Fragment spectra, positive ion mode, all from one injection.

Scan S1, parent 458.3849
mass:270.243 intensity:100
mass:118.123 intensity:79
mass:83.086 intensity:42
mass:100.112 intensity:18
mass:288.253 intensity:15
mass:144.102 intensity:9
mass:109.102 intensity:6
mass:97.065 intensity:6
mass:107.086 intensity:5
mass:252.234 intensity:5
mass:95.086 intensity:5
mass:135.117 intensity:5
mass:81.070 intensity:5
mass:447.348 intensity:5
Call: Likely formula C26H51NO5 ([M+H]+, ion C26H52NO5+). Elutes at 13.4 min.
Assigned peaks: m/z 81.070 C6H9+ | m/z 83.086 C6H11+ | m/z 95.086 C7H11+ | m/z 97.065 C6H9O+ | m/z 100.112 C6H14N+ | m/z 107.086 C8H11+ | m/z 109.102 C8H13+ | m/z 118.123 C6H16NO+ | m/z 135.117 C10H15+ | m/z 144.102 C7H14NO2+ | m/z 252.234 C16H30NO+ | m/z 270.243 C16H32NO2+ (C10H20O3 lost) | m/z 288.253 C16H34NO3+ (C10H18O2 lost)

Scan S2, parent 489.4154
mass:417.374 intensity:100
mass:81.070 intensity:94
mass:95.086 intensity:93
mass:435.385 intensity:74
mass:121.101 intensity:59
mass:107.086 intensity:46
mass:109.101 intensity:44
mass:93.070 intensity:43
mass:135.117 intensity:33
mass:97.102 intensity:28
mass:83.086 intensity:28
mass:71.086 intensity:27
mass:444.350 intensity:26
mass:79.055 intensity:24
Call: Likely formula C28H56O6 ([M+H]+, ion C28H57O6+). Elutes at 12.6 min.
Assigned peaks: m/z 71.086 C5H11+ | m/z 79.055 C6H7+ | m/z 81.070 C6H9+ | m/z 83.086 C6H11+ | m/z 93.070 C7H9+ | m/z 95.086 C7H11+ | m/z 97.102 C7H13+ | m/z 107.086 C8H11+ | m/z 109.101 C8H13+ | m/z 121.101 C9H13+ | m/z 135.117 C10H15+ | m/z 417.374 C28H49O2+ (H8O4 lost) | m/z 435.385 C28H51O3+ (3 H2O lost)
Candidates for C28H56O6 [M+H]+, with the chance of each: Tetrasclerol G, CCCCCCCCCCCCCC(O)C(O)CCC(O)C(O)CCCCCCCCC(=O)O: 0.21 | cyclooctacosane-1,1,2,2,3,3-hexol, OC1(O)CCCCCCCCCCCCCCCCCCCCCCCCCC(O)(O)C1(O)O: 0.04 | other: 0.75

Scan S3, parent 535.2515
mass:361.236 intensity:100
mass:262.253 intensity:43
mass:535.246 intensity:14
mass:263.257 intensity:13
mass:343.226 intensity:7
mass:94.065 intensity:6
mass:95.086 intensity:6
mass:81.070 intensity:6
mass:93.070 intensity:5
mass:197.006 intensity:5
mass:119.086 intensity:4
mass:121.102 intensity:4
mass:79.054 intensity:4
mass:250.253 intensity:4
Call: Likely formula C26H40O10 ([M+Na]+, ion C26H40NaO10+). Elutes at 13.3 min.
Assigned peaks: m/z 81.070 C6H9+ | m/z 93.070 C7H9+ | m/z 95.086 C7H11+ | m/z 119.086 C9H11+ | m/z 121.102 C9H13+ | m/z 197.006 C6H6NaO6+ | m/z 361.236 C20H34NaO4+ (C6H6O6 lost) | m/z 535.246 C26H40NaO10+ precursor

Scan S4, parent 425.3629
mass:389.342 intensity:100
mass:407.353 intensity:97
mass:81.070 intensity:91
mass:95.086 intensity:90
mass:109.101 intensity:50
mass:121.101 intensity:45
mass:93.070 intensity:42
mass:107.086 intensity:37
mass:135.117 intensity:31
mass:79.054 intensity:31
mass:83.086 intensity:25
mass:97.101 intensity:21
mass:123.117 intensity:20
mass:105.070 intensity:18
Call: Ion formula C26H49O4+; adduct and structure open. Elutes at 11.8 min.
Assigned peaks: m/z 79.054 C6H7+ | m/z 81.070 C6H9+ | m/z 83.086 C6H11+ | m/z 93.070 C7H9+ | m/z 95.086 C7H11+ | m/z 97.101 C7H13+ | m/z 105.070 C8H9+ | m/z 107.086 C8H11+ | m/z 109.101 C8H13+ | m/z 121.101 C9H13+ | m/z 123.117 C9H15+ | m/z 135.117 C10H15+ | m/z 389.342 C26H45O2+ (2 H2O lost) | m/z 407.353 C26H47O3+ (H2O lost)

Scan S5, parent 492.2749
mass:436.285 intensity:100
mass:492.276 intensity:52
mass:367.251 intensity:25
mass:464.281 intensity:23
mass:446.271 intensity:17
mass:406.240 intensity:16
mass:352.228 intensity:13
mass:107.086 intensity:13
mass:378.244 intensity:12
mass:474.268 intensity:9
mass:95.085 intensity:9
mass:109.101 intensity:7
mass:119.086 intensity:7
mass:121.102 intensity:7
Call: Ion formula probably C30H38NO5+. Elutes at 13.1 min.
Assigned peaks: m/z 95.085 C7H11+ | m/z 107.086 C8H11+ | m/z 109.101 C8H13+ | m/z 119.086 C9H11+ | m/z 121.102 C9H13+ | m/z 352.228 C23H30NO2+ (C7H8O3 lost) | m/z 367.251 C24H33NO2+• | m/z 378.244 C25H32NO2+ (C5H6O3 lost) | m/z 406.240 C26H32NO3+ (C4H6O2 lost) | m/z 436.285 C28H38NO3+ (C2O2 lost) | m/z 446.271 C29H36NO3+ (CH2O2 lost) | m/z 464.281 C29H38NO4+ (CO lost) | m/z 492.276 C30H38NO5+ precursor

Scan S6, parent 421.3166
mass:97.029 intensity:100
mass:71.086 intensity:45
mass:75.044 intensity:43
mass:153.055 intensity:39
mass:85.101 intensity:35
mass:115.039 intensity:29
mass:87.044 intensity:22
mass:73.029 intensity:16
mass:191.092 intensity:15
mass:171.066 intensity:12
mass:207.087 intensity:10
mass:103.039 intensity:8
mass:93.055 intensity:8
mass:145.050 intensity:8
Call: Likely formula C22H44O7 ([M+H]+, ion C22H45O7+). Elutes at 12.3 min.
Assigned peaks: m/z 71.086 C5H11+ | m/z 73.029 C3H5O2+ | m/z 75.044 C3H7O2+ | m/z 85.101 C6H13+ | m/z 87.044 C4H7O2+ | m/z 93.055 C3H9O3+ | m/z 97.029 C5H5O2+ | m/z 103.039 C4H7O3+ | m/z 115.039 C5H7O3+ | m/z 145.050 C6H9O4+ | m/z 153.055 C8H9O3+ | m/z 171.066 C8H11O4+ | m/z 191.092 C8H15O5+ | m/z 207.087 C8H15O6+
Candidates for C22H44O7 [M+H]+, with the chance of each: CCCCCCCCCCCCCCOCC(O)COC1C(O)C(O)C(O)C1O (in silico): 0.14 | other: 0.86

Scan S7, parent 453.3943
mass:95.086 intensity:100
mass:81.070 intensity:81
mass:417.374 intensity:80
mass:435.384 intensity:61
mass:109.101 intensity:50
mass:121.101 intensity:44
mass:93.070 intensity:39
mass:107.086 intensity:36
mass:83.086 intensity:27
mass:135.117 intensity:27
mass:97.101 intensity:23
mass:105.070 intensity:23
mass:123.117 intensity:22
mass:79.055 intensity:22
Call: Ion formula probably C28H53O4+. Elutes at 12.6 min.
Assigned peaks: m/z 79.055 C6H7+ | m/z 81.070 C6H9+ | m/z 83.086 C6H11+ | m/z 93.070 C7H9+ | m/z 95.086 C7H11+ | m/z 97.101 C7H13+ | m/z 105.070 C8H9+ | m/z 107.086 C8H11+ | m/z 109.101 C8H13+ | m/z 121.101 C9H13+ | m/z 123.117 C9H15+ | m/z 135.117 C10H15+ | m/z 417.374 C28H49O2+ (2 H2O lost) | m/z 435.384 C28H51O3+ (H2O lost)

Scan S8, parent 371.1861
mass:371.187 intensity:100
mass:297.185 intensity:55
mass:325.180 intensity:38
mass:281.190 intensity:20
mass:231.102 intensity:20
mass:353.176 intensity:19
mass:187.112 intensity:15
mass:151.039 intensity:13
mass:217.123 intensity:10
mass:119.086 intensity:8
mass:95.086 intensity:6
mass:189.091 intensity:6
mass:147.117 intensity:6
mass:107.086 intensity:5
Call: Ion formula probably C22H27O5+. Elutes at 12.0 min.
Assigned peaks: m/z 95.086 C7H11+ | m/z 107.086 C8H11+ | m/z 119.086 C9H11+ | m/z 147.117 C11H15+ | m/z 151.039 C8H7O3+ | m/z 187.112 C13H15O+ (C9H12O4 lost) | m/z 189.091 C12H13O2+ (C10H14O3 lost) | m/z 217.123 C14H17O2+ (C8H10O3 lost) | m/z 231.102 C14H15O3+ (C8H12O2 lost) | m/z 281.190 C20H25O+ (C2H2O4 lost) | m/z 297.185 C20H25O2+ (C2H2O3 lost) | m/z 325.180 C21H25O3+ (CH2O2 lost) | m/z 353.176 C22H25O4+ (H2O lost) | m/z 371.187 C22H27O5+ precursor

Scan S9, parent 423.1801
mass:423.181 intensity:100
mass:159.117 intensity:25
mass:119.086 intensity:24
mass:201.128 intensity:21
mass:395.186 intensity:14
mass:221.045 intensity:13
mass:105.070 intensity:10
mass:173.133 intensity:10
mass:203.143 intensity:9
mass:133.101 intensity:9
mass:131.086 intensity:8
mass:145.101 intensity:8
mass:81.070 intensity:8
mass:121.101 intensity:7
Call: Ion formula probably C25H27O6+. Elutes at 12.7 min.
Assigned peaks: m/z 81.070 C6H9+ | m/z 105.070 C8H9+ | m/z 119.086 C9H11+ | m/z 121.101 C9H13+ | m/z 131.086 C10H11+ | m/z 133.101 C10H13+ | m/z 145.101 C11H13+ | m/z 159.117 C12H15+ | m/z 173.133 C13H17+ | m/z 201.128 C14H17O+ | m/z 203.143 C14H19O+ | m/z 221.045 C11H9O5+ | m/z 395.186 C24H27O5+ (CO lost) | m/z 423.181 C25H27O6+ precursor

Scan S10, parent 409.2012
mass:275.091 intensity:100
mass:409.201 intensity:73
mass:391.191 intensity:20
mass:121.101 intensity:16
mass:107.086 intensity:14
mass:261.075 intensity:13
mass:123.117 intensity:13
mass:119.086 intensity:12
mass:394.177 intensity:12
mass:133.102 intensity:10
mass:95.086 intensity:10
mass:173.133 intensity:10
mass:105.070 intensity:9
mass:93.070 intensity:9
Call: Ion formula C25H29O5+; adduct and structure open. Elutes at 12.6 min.
Assigned peaks: m/z 93.070 C7H9+ | m/z 95.086 C7H11+ | m/z 105.070 C8H9+ | m/z 107.086 C8H11+ | m/z 119.086 C9H11+ | m/z 121.101 C9H13+ | m/z 123.117 C9H15+ | m/z 133.102 C10H13+ | m/z 173.133 C13H17+ | m/z 261.075 C14H13O5+ (C11H16 lost) | m/z 275.091 C15H15O5+ (C10H14 lost) | m/z 391.191 C25H27O4+ (H2O lost) | m/z 394.177 C24H26O5+• | m/z 409.201 C25H29O5+ precursor

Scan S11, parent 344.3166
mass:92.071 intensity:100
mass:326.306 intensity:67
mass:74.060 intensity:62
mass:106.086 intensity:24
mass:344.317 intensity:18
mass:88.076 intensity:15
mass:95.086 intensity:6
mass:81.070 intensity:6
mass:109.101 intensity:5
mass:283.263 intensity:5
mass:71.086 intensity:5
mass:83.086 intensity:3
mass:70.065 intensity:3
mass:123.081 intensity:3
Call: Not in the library, but it fragments like Ser-C17:0 (CCCCCCCCCCCCCCCCC(=O)NC(CO)C(=O)O) offset by -13.9793 = +H2 -O. Formula C20H41NO3, [M+H]+. Reads as a carbonyl reduced to CH2. The scaffold is a hypothesis. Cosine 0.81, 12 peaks. Elutes at 13.6 min.
Assigned peaks: m/z 74.060 C3H8NO+ | m/z 81.070 C6H9+ | m/z 83.086 C6H11+ | m/z 92.071 C3H10NO2+ | m/z 95.086 C7H11+ | m/z 109.101 C8H13+ | m/z 326.306 C20H40NO2+ (H2O lost) | m/z 344.317 C20H42NO3+ precursor

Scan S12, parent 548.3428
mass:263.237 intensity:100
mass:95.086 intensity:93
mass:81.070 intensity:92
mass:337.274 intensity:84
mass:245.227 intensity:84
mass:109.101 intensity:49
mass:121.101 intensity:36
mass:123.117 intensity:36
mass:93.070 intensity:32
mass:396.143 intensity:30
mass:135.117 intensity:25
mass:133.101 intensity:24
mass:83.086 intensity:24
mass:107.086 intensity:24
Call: Likely formula C27H46O10 ([M+NH4]+, ion C27H50NO10+). Class: Fatty Acyls. Elutes at 13.0 min.
Assigned peaks: m/z 81.070 C6H9+ | m/z 83.086 C6H11+ | m/z 93.070 C7H9+ | m/z 95.086 C7H11+ | m/z 107.086 C8H11+ | m/z 109.101 C8H13+ | m/z 121.101 C9H13+ | m/z 123.117 C9H15+ | m/z 133.101 C10H13+ | m/z 135.117 C10H15+ | m/z 245.227 C18H29+ | m/z 263.237 C18H31O+ | m/z 337.274 C21H37O3+

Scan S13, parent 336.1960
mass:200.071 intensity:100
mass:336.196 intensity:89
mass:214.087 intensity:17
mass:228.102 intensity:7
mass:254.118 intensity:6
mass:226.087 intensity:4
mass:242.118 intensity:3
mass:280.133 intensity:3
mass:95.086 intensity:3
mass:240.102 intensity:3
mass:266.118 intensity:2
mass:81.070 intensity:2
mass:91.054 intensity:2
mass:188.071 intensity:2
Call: Ion formula C22H26NO2+; adduct and structure open. Elutes at 12.7 min.
Assigned peaks: m/z 200.071 C12H10NO2+ (C10H16 lost) | m/z 214.087 C13H12NO2+ (C9H14 lost) | m/z 228.102 C14H14NO2+ (C8H12 lost) | m/z 254.118 C16H16NO2+ (C6H10 lost) | m/z 336.196 C22H26NO2+ precursor

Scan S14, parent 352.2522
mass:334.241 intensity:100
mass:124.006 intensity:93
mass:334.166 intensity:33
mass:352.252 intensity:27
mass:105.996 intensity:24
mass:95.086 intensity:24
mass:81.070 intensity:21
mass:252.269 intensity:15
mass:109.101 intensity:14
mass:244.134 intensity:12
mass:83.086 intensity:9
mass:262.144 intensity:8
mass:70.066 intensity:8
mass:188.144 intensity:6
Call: Likely formula C17H37NO4S ([M+H]+, ion C17H38NO4S+). Class: Organic sulfonic acids and derivatives. Elutes at 11.6 min.
Assigned peaks: m/z 70.066 C4H8N+ | m/z 81.070 C6H9+ | m/z 83.086 C6H11+ | m/z 95.086 C7H11+ | m/z 105.996 C2H4NO2S+ | m/z 109.101 C8H13+ | m/z 124.006 C2H6NO3S+ | m/z 188.144 C13H18N+ (C4H20O4S lost) | m/z 252.269 C17H34N+ (H4O4S lost) | m/z 334.241 C17H36NO3S+ (H2O lost) | m/z 352.252 C17H38NO4S+ precursor
Candidates for C17H37NO4S [M+H]+, with the chance of each: Capnine, CC(C)CCCCCCCCCCCC(O)C(N)CS(=O)(=O)O: 0.30 | CCCCCCCCCCCCCCC(O)C(N)CS(=O)(=O)O (in silico): 0.08 | other: 0.62

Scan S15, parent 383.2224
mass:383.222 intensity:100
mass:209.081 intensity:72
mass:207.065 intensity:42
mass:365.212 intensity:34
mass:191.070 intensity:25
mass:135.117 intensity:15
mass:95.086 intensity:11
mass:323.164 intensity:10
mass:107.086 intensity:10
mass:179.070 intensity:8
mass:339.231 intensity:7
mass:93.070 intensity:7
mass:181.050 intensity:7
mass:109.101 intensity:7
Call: Precursor ion composition C24H31O4+; no structure assigned. Elutes at 13.3 min.
Assigned peaks: m/z 93.070 C7H9+ | m/z 95.086 C7H11+ | m/z 107.086 C8H11+ | m/z 109.101 C8H13+ | m/z 135.117 C10H15+ | m/z 179.070 C10H11O3+ | m/z 181.050 C9H9O4+ | m/z 191.070 C11H11O3+ (C13H20O lost) | m/z 207.065 C11H11O4+ (C13H20 lost) | m/z 209.081 C11H13O4+ (C13H18 lost) | m/z 323.164 C21H23O3+ (C3H8O lost) | m/z 339.231 C23H31O2+ (CO2 lost) | m/z 365.212 C24H29O3+ (H2O lost) | m/z 383.222 C24H31O4+ precursor

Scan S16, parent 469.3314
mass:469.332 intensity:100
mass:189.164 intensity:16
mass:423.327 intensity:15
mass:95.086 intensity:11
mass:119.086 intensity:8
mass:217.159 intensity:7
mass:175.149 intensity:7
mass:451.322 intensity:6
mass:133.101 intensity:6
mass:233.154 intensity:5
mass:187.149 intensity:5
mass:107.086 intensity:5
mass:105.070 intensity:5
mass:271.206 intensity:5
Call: Ion formula C30H45O4+; adduct and structure open. Class: Prenol lipids. Elutes at 12.9 min.
Assigned peaks: m/z 95.086 C7H11+ | m/z 105.070 C8H9+ | m/z 107.086 C8H11+ | m/z 119.086 C9H11+ | m/z 133.101 C10H13+ | m/z 175.149 C13H19+ | m/z 187.149 C14H19+ | m/z 189.164 C14H21+ | m/z 217.159 C15H21O+ | m/z 233.154 C15H21O2+ | m/z 271.206 C19H27O+ (C11H18O3 lost) | m/z 423.327 C29H43O2+ (CH2O2 lost) | m/z 451.322 C30H43O3+ (H2O lost) | m/z 469.332 C30H45O4+ precursor

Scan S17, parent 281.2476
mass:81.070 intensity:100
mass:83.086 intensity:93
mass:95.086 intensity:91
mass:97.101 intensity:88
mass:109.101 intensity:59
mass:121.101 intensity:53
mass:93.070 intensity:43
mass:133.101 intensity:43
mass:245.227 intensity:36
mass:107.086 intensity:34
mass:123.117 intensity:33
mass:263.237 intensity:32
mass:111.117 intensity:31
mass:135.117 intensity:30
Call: Ion formula C18H33O2+; adduct and structure open. Class: Fatty Acyls. Elutes at 12.6 min.
Assigned peaks: m/z 81.070 C6H9+ | m/z 83.086 C6H11+ (C12H22O2 lost) | m/z 93.070 C7H9+ (C11H24O2 lost) | m/z 95.086 C7H11+ (C11H22O2 lost) | m/z 97.101 C7H13+ (C11H20O2 lost) | m/z 107.086 C8H11+ (C10H22O2 lost) | m/z 109.101 C8H13+ (C10H20O2 lost) | m/z 111.117 C8H15+ (C10H18O2 lost) | m/z 121.101 C9H13+ (C9H20O2 lost) | m/z 123.117 C9H15+ (C9H18O2 lost) | m/z 133.101 C10H13+ (C8H20O2 lost) | m/z 135.117 C10H15+ (C8H18O2 lost) | m/z 245.227 C18H29+ (2 H2O lost) | m/z 263.237 C18H31O+ (H2O lost)

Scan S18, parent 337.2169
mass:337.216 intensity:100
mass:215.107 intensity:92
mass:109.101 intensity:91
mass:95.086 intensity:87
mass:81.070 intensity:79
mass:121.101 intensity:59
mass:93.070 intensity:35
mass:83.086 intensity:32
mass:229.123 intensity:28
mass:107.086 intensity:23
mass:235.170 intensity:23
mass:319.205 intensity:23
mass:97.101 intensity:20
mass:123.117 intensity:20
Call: Ion formula C23H29O2+; adduct and structure open. Elutes at 13.1 min.
Assigned peaks: m/z 81.070 C6H9+ | m/z 83.086 C6H11+ | m/z 93.070 C7H9+ | m/z 95.086 C7H11+ | m/z 97.101 C7H13+ | m/z 107.086 C8H11+ | m/z 109.101 C8H13+ | m/z 121.101 C9H13+ | m/z 123.117 C9H15+ | m/z 215.107 C14H15O2+ (C9H14 lost) | m/z 229.123 C15H17O2+ (C8H12 lost) | m/z 235.170 C15H23O2+ (C8H6 lost) | m/z 319.205 C23H27O+ (H2O lost) | m/z 337.216 C23H29O2+ precursor

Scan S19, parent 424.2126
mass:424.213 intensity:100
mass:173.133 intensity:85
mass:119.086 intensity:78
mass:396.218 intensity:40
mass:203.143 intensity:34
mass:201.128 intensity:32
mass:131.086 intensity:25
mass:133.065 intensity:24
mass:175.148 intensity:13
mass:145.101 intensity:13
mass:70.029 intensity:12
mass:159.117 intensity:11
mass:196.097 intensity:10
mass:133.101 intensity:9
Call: Ion formula probably C25H30NO5+. Elutes at 11.6 min.
Assigned peaks: m/z 70.029 C3H4NO+ | m/z 119.086 C9H11+ | m/z 131.086 C10H11+ | m/z 133.065 C9H9O+ | m/z 133.101 C10H13+ | m/z 145.101 C11H13+ | m/z 159.117 C12H15+ | m/z 173.133 C13H17+ | m/z 175.148 C13H19+ | m/z 196.097 C10H14NO3+ | m/z 201.128 C14H17O+ | m/z 203.143 C14H19O+ | m/z 396.218 C24H30NO4+ (CO lost) | m/z 424.213 C25H30NO5+ precursor

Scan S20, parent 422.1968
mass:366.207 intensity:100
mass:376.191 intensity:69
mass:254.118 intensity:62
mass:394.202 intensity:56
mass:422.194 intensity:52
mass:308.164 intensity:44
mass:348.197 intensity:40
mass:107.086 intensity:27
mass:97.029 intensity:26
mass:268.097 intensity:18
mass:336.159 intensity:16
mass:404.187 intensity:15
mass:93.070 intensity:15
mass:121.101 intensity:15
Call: Ion formula C25H28NO5+; adduct and structure open. Elutes at 11.7 min.
Assigned peaks: m/z 93.070 C7H9+ | m/z 97.029 C5H5O2+ | m/z 107.086 C8H11+ | m/z 121.101 C9H13+ | m/z 254.118 C16H16NO2+ (C9H12O3 lost) | m/z 268.097 C16H14NO3+ (C9H14O2 lost) | m/z 308.164 C20H22NO2+ (C5H6O3 lost) | m/z 336.159 C21H22NO3+ (C4H6O2 lost) | m/z 348.197 C23H26NO2+ (C2H2O3 lost) | m/z 366.207 C23H28NO3+ (C2O2 lost) | m/z 376.191 C24H26NO3+ (CH2O2 lost) | m/z 394.202 C24H28NO4+ (CO lost) | m/z 404.187 C25H26NO4+ (H2O lost) | m/z 422.194 C25H28NO5+ precursor

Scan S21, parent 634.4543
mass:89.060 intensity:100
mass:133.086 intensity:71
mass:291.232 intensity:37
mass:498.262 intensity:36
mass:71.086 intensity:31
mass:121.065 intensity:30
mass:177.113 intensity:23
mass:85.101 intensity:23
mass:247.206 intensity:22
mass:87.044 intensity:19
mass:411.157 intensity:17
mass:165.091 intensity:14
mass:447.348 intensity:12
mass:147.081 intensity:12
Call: Neutral formula C33H60O10 ([M+NH4]+); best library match Nonoxynol-9, SMILES CCCCCCCCCc1ccc(OCCOCCOCCOCCOCCOCCOCCOCCOCCO)cc1. Elutes at 12.9 min.
Assigned peaks: m/z 71.086 C5H11+ (piece *CCCCC) | m/z 85.101 C6H13+ (piece *CCCCCC) | m/z 87.044 C4H7O2+ | m/z 89.060 C4H9O2+ (piece *CCOCCO) | m/z 121.065 C8H9O+ | m/z 133.086 C6H13O3+ (piece *CCOCCOCCO) | m/z 147.081 C10H11O+ | m/z 165.091 C10H13O2+ | m/z 177.113 C8H17O4+ (piece *CCOCCOCCOCCO) | m/z 247.206 C17H27O+ (piece *CCOc1ccc(CCCCCCCCC)cc1) | m/z 291.232 C19H31O2+ (piece *CCOCCOc1ccc(CCCCCCCCC)cc1)

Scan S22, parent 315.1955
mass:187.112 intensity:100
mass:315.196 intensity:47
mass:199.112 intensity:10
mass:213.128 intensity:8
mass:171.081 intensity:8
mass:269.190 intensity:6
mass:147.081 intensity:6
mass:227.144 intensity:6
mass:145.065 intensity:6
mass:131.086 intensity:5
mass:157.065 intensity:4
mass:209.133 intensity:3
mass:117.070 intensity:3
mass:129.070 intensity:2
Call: Level 2: 1,4a-dimethyl-9-oxo-7-propan-2-yl-3,4,10,10a-tetrahydro-2H-phenanthrene-1-carboxylic acid | C20H26O3 | [M+H]+ | CC(C)c1ccc2c(c1)C(=O)CC1C(C)(C(=O)O)CCCC21C. Elutes at 12.1 min.
Assigned peaks: m/z 117.070 C9H9+ (C11H18O3 lost) | m/z 129.070 C10H9+ (C10H18O3 lost) | m/z 131.086 C10H11+ (C10H16O3 lost) | m/z 145.065 C10H9O+ (C10H18O2 lost) | m/z 147.081 C10H11O+ (C10H16O2 lost) | m/z 157.065 C11H9O+ (C9H18O2 lost) | m/z 171.081 C12H11O+ (C8H16O2 lost) | m/z 187.112 C13H15O+ (C7H12O2 lost) | m/z 199.112 C14H15O+ (C6H12O2 lost) | m/z 209.133 C16H17+ (C4H10O3 lost) | m/z 213.128 C15H17O+ (C5H10O2 lost) | m/z 227.144 C16H19O+ (C4H8O2 lost) | m/z 269.190 C19H25O+ (CH2O2 lost) | m/z 315.196 C20H27O3+ precursor

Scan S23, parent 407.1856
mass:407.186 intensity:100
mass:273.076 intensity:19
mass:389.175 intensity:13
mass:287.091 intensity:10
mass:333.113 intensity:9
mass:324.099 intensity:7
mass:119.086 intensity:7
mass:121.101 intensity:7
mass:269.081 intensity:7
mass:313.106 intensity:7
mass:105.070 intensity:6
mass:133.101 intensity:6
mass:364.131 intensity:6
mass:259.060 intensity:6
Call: Ion formula C25H27O5+; adduct and structure open. Elutes at 12.3 min.
Assigned peaks: m/z 105.070 C8H9+ | m/z 119.086 C9H11+ | m/z 121.101 C9H13+ | m/z 133.101 C10H13+ | m/z 259.060 C14H11O5+ (C11H16 lost) | m/z 269.081 C16H13O4+ (C9H14O lost) | m/z 273.076 C15H13O5+ (C10H14 lost) | m/z 287.091 C16H15O5+ (C9H12 lost) | m/z 313.106 C18H17O5+ (C7H10 lost) | m/z 324.099 C19H16O5+• | m/z 333.113 C21H17O4+ (C4H10O lost) | m/z 364.131 C22H20O5+• | m/z 389.175 C25H25O4+ (H2O lost) | m/z 407.186 C25H27O5+ precursor

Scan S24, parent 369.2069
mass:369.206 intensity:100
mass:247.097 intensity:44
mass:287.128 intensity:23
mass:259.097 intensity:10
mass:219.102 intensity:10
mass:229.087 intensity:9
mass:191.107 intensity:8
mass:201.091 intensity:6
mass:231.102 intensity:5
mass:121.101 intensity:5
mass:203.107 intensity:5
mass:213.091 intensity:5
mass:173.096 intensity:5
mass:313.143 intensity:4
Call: Ion formula probably C23H29O4+. Elutes at 12.3 min.
Assigned peaks: m/z 121.101 C9H13+ | m/z 173.096 C12H13O+ (C11H16O3 lost) | m/z 191.107 C12H15O2+ (C11H14O2 lost) | m/z 201.091 C13H13O2+ (C10H16O2 lost) | m/z 203.107 C13H15O2+ (C10H14O2 lost) | m/z 213.091 C14H13O2+ (C9H16O2 lost) | m/z 219.102 C13H15O3+ (C10H14O lost) | m/z 229.087 C14H13O3+ (C9H16O lost) | m/z 231.102 C14H15O3+ (C9H14O lost) | m/z 247.097 C14H15O4+ (C9H14 lost) | m/z 259.097 C15H15O4+ (C8H14 lost) | m/z 287.128 C17H19O4+ (C6H10 lost) | m/z 313.143 C19H21O4+ (C4H8 lost) | m/z 369.206 C23H29O4+ precursor

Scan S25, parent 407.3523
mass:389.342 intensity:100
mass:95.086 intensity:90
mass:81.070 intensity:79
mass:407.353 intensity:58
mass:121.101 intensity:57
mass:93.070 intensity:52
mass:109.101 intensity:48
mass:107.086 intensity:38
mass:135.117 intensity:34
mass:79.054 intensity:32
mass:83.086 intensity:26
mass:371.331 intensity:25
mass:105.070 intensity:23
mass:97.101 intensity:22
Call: Ion formula C26H47O3+; adduct and structure open. Elutes at 11.8 min.
Assigned peaks: m/z 79.054 C6H7+ | m/z 81.070 C6H9+ | m/z 83.086 C6H11+ | m/z 93.070 C7H9+ | m/z 95.086 C7H11+ | m/z 97.101 C7H13+ | m/z 105.070 C8H9+ | m/z 107.086 C8H11+ | m/z 109.101 C8H13+ | m/z 121.101 C9H13+ | m/z 135.117 C10H15+ | m/z 371.331 C26H43O+ (2 H2O lost) | m/z 389.342 C26H45O2+ (H2O lost) | m/z 407.353 C26H47O3+ precursor

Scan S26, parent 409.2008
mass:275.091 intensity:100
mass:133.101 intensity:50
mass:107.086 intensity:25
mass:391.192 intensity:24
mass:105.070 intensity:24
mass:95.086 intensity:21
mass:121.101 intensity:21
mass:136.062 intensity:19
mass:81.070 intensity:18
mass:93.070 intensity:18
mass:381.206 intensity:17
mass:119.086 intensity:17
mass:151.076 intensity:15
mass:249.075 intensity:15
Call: Ion formula C25H29O5+; adduct and structure open. Elutes at 12.1 min.
Assigned peaks: m/z 81.070 C6H9+ | m/z 93.070 C7H9+ | m/z 95.086 C7H11+ | m/z 105.070 C8H9+ | m/z 107.086 C8H11+ | m/z 119.086 C9H11+ | m/z 121.101 C9H13+ | m/z 133.101 C10H13+ | m/z 151.076 C9H11O2+ | m/z 249.075 C13H13O5+ (C12H16 lost) | m/z 275.091 C15H15O5+ (C10H14 lost) | m/z 381.206 C24H29O4+ (CO lost) | m/z 391.192 C25H27O4+ (H2O lost)

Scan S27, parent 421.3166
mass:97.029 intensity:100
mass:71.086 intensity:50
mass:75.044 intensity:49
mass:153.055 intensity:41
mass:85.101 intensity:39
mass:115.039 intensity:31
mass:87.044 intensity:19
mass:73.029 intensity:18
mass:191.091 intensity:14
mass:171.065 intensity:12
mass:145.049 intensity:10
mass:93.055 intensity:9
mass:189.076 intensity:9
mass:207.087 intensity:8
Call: Likely formula C22H44O7 ([M+H]+, ion C22H45O7+). Elutes at 11.7 min.
Assigned peaks: m/z 71.086 C5H11+ | m/z 73.029 C3H5O2+ | m/z 75.044 C3H7O2+ | m/z 85.101 C6H13+ | m/z 87.044 C4H7O2+ | m/z 93.055 C3H9O3+ | m/z 97.029 C5H5O2+ | m/z 115.039 C5H7O3+ | m/z 145.049 C6H9O4+ | m/z 153.055 C8H9O3+ | m/z 171.065 C8H11O4+ | m/z 189.076 C8H13O5+ | m/z 191.091 C8H15O5+ | m/z 207.087 C8H15O6+
Candidates for C22H44O7 [M+H]+, with the chance of each: CCCCCCCCCCCCCCOCC(O)COC1C(O)C(O)C(O)C1O (in silico): 0.14 | other: 0.86

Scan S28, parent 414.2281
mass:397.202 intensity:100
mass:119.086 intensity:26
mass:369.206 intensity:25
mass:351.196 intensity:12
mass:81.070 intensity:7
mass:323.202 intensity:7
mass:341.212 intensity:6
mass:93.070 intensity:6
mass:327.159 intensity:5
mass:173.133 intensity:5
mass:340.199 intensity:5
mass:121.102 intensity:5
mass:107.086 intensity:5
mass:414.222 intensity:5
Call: Ion formula probably C24H32NO5+. Elutes at 11.7 min.
Assigned peaks: m/z 81.070 C6H9+ | m/z 93.070 C7H9+ | m/z 107.086 C8H11+ | m/z 119.086 C9H11+ | m/z 121.102 C9H13+ | m/z 173.133 C13H17+ | m/z 323.202 C22H27O2+ (C2H5NO3 lost) | m/z 327.159 C20H23O4+ (C4H9NO lost) | m/z 341.212 C22H29O3+ (C2H3NO2 lost) | m/z 351.196 C23H27O3+ (CH5NO2 lost) | m/z 369.206 C23H29O4+ (CH3NO lost) | m/z 397.202 C24H29O5+ (NH3 lost)

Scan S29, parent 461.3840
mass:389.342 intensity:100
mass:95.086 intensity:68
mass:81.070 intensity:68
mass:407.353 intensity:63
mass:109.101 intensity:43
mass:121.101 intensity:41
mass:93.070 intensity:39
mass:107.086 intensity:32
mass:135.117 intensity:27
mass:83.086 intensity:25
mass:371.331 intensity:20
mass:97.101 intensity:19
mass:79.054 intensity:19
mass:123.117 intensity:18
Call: Likely formula C26H52O6 ([M+H]+, ion C26H53O6+). Elutes at 11.8 min.
Assigned peaks: m/z 79.054 C6H7+ | m/z 81.070 C6H9+ | m/z 83.086 C6H11+ | m/z 93.070 C7H9+ | m/z 95.086 C7H11+ | m/z 97.101 C7H13+ | m/z 107.086 C8H11+ | m/z 109.101 C8H13+ | m/z 121.101 C9H13+ | m/z 123.117 C9H15+ | m/z 135.117 C10H15+ | m/z 371.331 C26H43O+ (H10O5 lost) | m/z 389.342 C26H45O2+ (H8O4 lost) | m/z 407.353 C26H47O3+ (3 H2O lost)
Candidates for C26H52O6 [M+H]+, with the chance of each: 2,16,17,21-tetrahydroxyhexacosanoic acid, CCCCCC(O)CCCC(O)C(O)CCCCCCCCCCCCCC(O)C(=O)O: 0.11 | [1,2,2,3,3-pentakis(hydroxymethyl)cycloicosyl]methanol, OCC1(CO)CCCCCCCCCCCCCCCCCC(CO)(CO)C1(CO)CO: 0.03 | other: 0.86

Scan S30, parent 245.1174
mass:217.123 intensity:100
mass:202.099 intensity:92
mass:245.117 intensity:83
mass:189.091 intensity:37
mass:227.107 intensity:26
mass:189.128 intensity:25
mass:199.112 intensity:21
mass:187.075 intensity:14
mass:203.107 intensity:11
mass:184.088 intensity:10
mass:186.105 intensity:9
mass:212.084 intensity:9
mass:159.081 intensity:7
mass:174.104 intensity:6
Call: Ion formula C15H17O3+; adduct and structure open. Elutes at 11.6 min.
Assigned peaks: m/z 159.081 C11H11O+ (C4H6O2 lost) | m/z 187.075 C12H11O2+ (C3H6O lost) | m/z 189.091 C12H13O2+ (C3H4O lost) | m/z 189.128 C13H17O+ (C2O2 lost) | m/z 199.112 C14H15O+ (CH2O2 lost) | m/z 202.099 C13H14O2+• | m/z 203.107 C13H15O2+ (C2H2O lost) | m/z 217.123 C14H17O2+ (CO lost) | m/z 227.107 C15H15O2+ (H2O lost) | m/z 245.117 C15H17O3+ precursor

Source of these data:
Sample origin: Solanum lycopersicum
MS platform: Q Exactive
Study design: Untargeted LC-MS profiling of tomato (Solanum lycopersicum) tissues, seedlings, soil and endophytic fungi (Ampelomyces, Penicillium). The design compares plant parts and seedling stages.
Extract: moist swab (50% ethanol)
Method: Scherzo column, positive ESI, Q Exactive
Material: Surface
Dataset: Tomato Endophyte Positive Mode
Tags: Tomato, Endophyte
